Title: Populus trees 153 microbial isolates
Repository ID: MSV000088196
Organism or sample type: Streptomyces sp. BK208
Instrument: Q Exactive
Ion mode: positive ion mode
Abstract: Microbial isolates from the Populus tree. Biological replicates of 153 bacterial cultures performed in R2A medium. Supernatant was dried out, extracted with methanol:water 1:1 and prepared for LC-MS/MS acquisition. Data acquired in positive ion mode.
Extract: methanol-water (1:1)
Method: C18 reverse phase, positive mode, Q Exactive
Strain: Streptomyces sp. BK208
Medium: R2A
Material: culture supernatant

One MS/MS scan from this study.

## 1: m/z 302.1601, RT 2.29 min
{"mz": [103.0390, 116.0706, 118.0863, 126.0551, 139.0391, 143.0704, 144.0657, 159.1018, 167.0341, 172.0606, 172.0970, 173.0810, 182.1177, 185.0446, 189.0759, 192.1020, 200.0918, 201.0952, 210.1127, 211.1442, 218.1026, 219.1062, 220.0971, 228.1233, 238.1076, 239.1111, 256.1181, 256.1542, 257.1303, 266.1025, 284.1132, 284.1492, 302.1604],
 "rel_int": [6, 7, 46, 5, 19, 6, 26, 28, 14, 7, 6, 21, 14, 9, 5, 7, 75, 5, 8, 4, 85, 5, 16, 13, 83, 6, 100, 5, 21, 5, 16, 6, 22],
 "ann": ["C4H7O3+", "C5H10NO2+", "C5H12NO2+", "C6H8NO2+", "C7H7O3+", "C7H11O3+", "C6H10NO3+", "C8H15O3+", "", "C7H10NO4+", "C8H14NO3+", "C8H13O4+", "C10H16NO2+", "C8H9O5+", "C8H13O5+", "C11H14NO2+", "C9H14NO4+", "", "C11H16NO3+ (loss of C3H8O3)", "", "C9H16NO5+ (loss of C5H8O)", "", "C12H14NO3+ (loss of C2H10O3)", "C11H18NO4+ (loss of C3H6O2)", "C12H16NO4+ (loss of C2H8O2)", "", "C12H18NO5+ (loss of C2H6O)", "C13H22NO4+ (loss of CH2O2)", "", "", "", "C14H22NO5+ (loss of H2O)", "C14H24NO6+ (precursor)"]}
Annotation: Composition C14H24NO6+; not identified further. This ion alone may not settle the call.
